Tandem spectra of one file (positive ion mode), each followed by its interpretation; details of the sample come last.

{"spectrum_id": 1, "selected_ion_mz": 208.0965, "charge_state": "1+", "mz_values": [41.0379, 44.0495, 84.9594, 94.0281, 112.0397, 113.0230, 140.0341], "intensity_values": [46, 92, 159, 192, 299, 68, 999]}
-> Ion formula C11H14NO3+; adduct and structure open. Confidence 0.99. RT = 311 s.
Peak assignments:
  41.0379 C3H5+
  44.0495 C2H6N+
  94.0281 C5H4NO+
  112.0397 C5H6NO2+ loss of C6H8O
  113.0230 C5H5O3+ loss of C6H9N
  140.0341 C6H6NO3+ loss of C5H8

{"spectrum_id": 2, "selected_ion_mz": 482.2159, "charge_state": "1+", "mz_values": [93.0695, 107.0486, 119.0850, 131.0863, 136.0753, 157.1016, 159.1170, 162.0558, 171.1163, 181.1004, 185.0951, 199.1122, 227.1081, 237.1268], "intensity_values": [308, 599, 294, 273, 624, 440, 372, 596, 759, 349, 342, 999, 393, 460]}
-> Ion formula C27H32NO7+; adduct and structure open. Confidence 0.95. RT = 331 s.
Peak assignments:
  93.0695 C7H9+
  107.0486 C7H7O+
  119.0850 C9H11+
  131.0863 C10H11+
  136.0753 C8H10NO+
  157.1016 C12H13+
  159.1170 C12H15+
  162.0558 C9H8NO2+
  171.1163 C13H15+
  181.1004 C14H13+
  185.0951 C13H13O+
  199.1122 C14H15O+
  237.1268 C17H17O+

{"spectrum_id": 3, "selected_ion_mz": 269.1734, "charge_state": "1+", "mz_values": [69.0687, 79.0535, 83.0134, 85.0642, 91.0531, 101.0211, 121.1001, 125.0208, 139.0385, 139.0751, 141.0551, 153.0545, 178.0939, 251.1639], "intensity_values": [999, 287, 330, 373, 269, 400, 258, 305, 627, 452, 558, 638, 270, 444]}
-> Ion formula C15H25O4+; adduct and structure open. Confidence 0.99. RT = 344 s.
Peak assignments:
  69.0687 C5H9+
  79.0535 C6H7+
  83.0134 C4H3O2+
  85.0642 C5H9O+
  91.0531 C7H7+
  121.1001 C9H13+
  139.0385 C7H7O3+
  139.0751 C8H11O2+
  141.0551 C7H9O3+
  153.0545 C8H9O3+
  251.1639 C15H23O3+ loss of H2O

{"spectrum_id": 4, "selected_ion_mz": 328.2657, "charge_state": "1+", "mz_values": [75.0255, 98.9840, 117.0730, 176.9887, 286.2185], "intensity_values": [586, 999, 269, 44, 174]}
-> No annotation. RT = 390 s

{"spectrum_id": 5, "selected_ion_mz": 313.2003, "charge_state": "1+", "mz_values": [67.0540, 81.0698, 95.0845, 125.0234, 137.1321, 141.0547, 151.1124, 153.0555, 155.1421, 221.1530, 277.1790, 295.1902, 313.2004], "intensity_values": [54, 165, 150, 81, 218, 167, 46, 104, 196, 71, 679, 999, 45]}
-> Ion C17H29O5+, likely [M+H]+ of C17H28O5; structure open. Likely class: Fatty Acyls. Confidence 0.96. RT = 322 s.
Peak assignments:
  67.0540 C5H7+
  81.0698 C6H9+
  95.0845 C7H11+
  125.0234 C6H5O3+
  137.1321 C10H17+
  141.0547 C7H9O3+
  151.1124 C10H15O+
  153.0555 C8H9O3+
  155.1421 C10H19O+
  221.1530 C14H21O2+ loss of C3H8O3
  277.1790 C17H25O3+ loss of 2 H2O
  295.1902 C17H27O4+ loss of H2O
  313.2004 C17H29O5+ precursor
Structure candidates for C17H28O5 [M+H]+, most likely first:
  CCCCCCCC(O)CC(O)Cc1cc(O)c(C)c(=O)o1 0.18
  none of these 0.82

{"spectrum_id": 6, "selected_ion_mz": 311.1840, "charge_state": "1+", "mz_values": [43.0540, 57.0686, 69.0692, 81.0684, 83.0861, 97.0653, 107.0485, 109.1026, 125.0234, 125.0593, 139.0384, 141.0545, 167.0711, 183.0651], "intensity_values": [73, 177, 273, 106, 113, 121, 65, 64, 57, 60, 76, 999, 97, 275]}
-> Ion C17H27O5+, likely [M+H]+ of C17H26O5; structure open. Confidence 0.91. RT = 348 s.
Peak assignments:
  43.0540 C3H7+
  69.0692 C5H9+
  83.0861 C6H11+
  97.0653 C6H9O+
  107.0485 C7H7O+
  125.0234 C6H5O3+
  125.0593 C7H9O2+
  139.0384 C7H7O3+
  141.0545 C7H9O3+
  167.0711 C9H11O3+
  183.0651 C9H11O4+
Structure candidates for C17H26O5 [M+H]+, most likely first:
  CCCCCCCC(O)CC(=O)Cc1cc(OC)cc(=O)o1 (in silico) 0.07
  CCCCCCCC(O)CC(=O)Cc1cc(O)c(C)c(=O)o1 (in silico) 0.05
  CC(=CC(C)CCO)CCC(O)Cc1cc(O)c(C)c(=O)o1 0.04
  none of these 0.84

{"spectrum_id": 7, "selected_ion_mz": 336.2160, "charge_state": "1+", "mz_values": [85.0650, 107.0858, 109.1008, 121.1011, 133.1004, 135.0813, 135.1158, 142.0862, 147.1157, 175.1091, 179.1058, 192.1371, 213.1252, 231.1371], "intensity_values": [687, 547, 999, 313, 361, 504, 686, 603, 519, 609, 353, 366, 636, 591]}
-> Ion formula C19H30NO4+; adduct and structure open. Confidence 0.98. RT = 327 s.
Peak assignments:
  85.0650 C5H9O+
  107.0858 C8H11+
  109.1008 C8H13+
  121.1011 C9H13+
  133.1004 C10H13+
  135.0813 C9H11O+
  135.1158 C10H15+
  142.0862 C7H12NO2+
  147.1157 C11H15+
  179.1058 C11H15O2+
  192.1371 C12H18NO+
  231.1371 C15H19O2+

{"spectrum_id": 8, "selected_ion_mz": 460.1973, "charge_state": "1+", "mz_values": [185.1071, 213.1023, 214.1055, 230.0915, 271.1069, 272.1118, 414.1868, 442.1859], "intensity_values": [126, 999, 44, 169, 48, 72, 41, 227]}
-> Level 3: related to the [M+H]+ ion of Fumiquinazoline a, CC1NC2N(C1=O)c1ccccc1C2(O)CC1C(=O)NC(C)c2nc3ccccc3c(=O)n21, with +CH2 (+14.0157 Da). So [M+H]+ of C25H25N5O4. The scaffold is a hypothesis. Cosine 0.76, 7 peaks. RT = 309 s.
Peak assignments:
  185.1071 C12H13N2+
  213.1023 C13H13N2O+
  230.0915 C12H12N3O2+
  442.1859 C25H24N5O3+ loss of H2O

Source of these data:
Organism: Penicillium atrosanguineum
Instrument: 6545 Q-TOF LC/MS
Preparation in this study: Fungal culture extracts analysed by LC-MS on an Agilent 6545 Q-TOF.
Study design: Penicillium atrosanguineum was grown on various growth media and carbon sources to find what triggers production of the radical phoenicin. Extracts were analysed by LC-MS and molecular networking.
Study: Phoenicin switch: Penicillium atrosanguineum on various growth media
